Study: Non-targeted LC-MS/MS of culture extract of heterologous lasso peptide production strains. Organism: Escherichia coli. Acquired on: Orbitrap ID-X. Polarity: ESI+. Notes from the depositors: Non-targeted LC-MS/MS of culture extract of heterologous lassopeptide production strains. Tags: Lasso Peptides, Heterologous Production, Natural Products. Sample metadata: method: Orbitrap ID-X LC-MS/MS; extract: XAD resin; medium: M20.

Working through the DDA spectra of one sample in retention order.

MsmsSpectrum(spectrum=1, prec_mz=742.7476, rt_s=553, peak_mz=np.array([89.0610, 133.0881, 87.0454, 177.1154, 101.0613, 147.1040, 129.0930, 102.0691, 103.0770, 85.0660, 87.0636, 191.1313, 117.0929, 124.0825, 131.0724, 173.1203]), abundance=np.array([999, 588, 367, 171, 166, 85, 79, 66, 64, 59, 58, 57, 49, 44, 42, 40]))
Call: No annotation.

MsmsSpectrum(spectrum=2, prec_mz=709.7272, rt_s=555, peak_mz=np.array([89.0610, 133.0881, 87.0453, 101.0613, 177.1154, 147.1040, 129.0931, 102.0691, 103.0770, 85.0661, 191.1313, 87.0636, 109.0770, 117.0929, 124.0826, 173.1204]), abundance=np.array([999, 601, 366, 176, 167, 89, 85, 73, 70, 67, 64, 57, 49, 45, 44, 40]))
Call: Not annotated.

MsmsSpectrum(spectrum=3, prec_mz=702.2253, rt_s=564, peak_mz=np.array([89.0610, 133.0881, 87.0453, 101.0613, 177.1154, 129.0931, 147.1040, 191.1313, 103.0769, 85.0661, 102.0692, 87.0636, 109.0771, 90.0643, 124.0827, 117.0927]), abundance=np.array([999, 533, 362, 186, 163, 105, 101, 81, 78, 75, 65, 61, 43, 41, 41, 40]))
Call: No confident match or formula.

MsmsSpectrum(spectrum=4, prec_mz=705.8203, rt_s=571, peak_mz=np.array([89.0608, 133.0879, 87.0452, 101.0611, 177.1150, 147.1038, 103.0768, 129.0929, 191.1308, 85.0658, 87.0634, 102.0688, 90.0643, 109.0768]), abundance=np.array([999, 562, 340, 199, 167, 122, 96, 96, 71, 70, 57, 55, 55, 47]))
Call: Not annotated.

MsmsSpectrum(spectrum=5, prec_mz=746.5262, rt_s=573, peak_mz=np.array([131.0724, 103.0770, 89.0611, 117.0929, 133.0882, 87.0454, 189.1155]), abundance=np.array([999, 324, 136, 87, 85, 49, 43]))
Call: No annotation.

MsmsSpectrum(spectrum=6, prec_mz=374.3422, z="1+", rt_s=573, peak_mz=np.array([239.2371, 91.0541, 374.3420, 95.0854, 84.0806, 109.1011, 282.2796, 81.0697, 136.1120, 67.0541, 71.0854, 83.0854]), abundance=np.array([999, 659, 330, 140, 117, 85, 84, 75, 53, 50, 48, 47]), ion=["C16H31O+", "C7H7+", "precursor", "C7H11+", "C5H10N+", "C8H13+", "C18H36NO+ (loss of C7H8)", "C6H9+", "C9H14N+", "C5H7+", "C5H11+", "C6H11+"])
Call: C25H44NO+; most likely C25H44NO as [M]+. No structure assigned. Likely class: Benzene and substituted derivatives.
Chance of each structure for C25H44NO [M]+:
- 0.15 CCCCCCCCCCCC(=O)CCCC[N+](C)(C)Cc1ccccc1 (in silico)
- 0.06 CCCCCCCCCCCCC(=O)CCC[N+](C)(C)Cc1ccccc1 (in silico)
- 0.79 none of these

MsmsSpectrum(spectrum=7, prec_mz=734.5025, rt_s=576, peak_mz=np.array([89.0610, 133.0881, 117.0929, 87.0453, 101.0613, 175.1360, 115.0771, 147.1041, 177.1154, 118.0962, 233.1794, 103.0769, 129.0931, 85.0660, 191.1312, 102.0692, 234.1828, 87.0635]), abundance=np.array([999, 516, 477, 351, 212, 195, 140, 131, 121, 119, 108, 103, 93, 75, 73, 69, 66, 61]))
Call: Unassigned.

MsmsSpectrum(spectrum=8, prec_mz=661.1257, z="1+", rt_s=577, peak_mz=np.array([89.0596, 133.0860, 87.0440, 101.0597, 103.0753, 147.1018, 177.1126, 129.0912, 191.1283, 87.0621, 85.0647, 109.0753, 102.0675, 173.1175, 117.0910, 94.0701]), abundance=np.array([999, 538, 327, 260, 140, 140, 135, 110, 97, 87, 78, 56, 47, 46, 46, 44]), ion=["C4H9O2+", "", "C4H7O2+", "C5H9O2+", "C5H11O2+", "C7H15O3+", "C8H17O4+", "C7H13O2+", "C9H19O4+", "", "C5H9O+", "", "", "C9H17O3+", "C6H13O2+", ""])
Call: C26H29O20+ fits the precursor and fragments; [M+H]+ of C26H28O20. Structure not assigned.

MsmsSpectrum(spectrum=9, prec_mz=570.1469, z="1+", rt_s=580, peak_mz=np.array([89.0597, 73.0283, 133.0860, 87.0440, 177.1126, 101.0597, 147.1018, 103.0754, 80.0543, 102.0675, 87.0622, 129.0913, 85.0647, 191.1284, 109.0754, 117.0910, 221.1389, 124.0808]), abundance=np.array([999, 537, 532, 294, 205, 176, 97, 88, 87, 83, 78, 67, 62, 61, 56, 53, 47, 47]), ion=["C4H9O2+", "C3H5O2+", "", "C4H7O2+", "C8H17O4+", "C5H9O2+", "C7H15O3+", "C5H11O2+", "", "", "", "C7H13O2+", "C5H9O+", "C9H19O4+", "", "C6H13O2+", "C10H21O5+", ""])
Call: Formula C24H24O15 ([M+NH4]+), rings plus double bonds: 13. No structure assigned.

MsmsSpectrum(spectrum=10, prec_mz=330.3159, z="1+", rt_s=580, peak_mz=np.array([330.3160, 105.0700, 134.0966, 91.0543, 69.0699, 136.1122, 83.0856, 117.0700, 131.0857, 97.1012, 119.0856]), abundance=np.array([999, 205, 102, 87, 26, 25, 20, 18, 13, 11, 10]), ion=["precursor", "C8H9+", "C9H12N+", "C7H7+", "C5H9+", "C9H14N+", "C6H11+", "C9H9+", "C10H11+", "C7H13+", "C9H11+"])
Call: Ion formula C23H40N+; adduct and structure open.

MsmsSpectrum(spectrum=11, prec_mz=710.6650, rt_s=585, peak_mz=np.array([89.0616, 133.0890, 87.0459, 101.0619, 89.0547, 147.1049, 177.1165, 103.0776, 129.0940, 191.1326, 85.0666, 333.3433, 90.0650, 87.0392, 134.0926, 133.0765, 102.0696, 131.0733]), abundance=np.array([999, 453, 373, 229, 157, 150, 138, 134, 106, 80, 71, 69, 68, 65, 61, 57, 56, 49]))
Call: No confident match or formula.

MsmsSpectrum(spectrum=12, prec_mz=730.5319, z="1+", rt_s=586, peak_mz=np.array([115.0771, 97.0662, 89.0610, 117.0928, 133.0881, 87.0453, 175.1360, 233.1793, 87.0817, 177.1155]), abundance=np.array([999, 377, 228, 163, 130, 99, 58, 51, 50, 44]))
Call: Unknown.
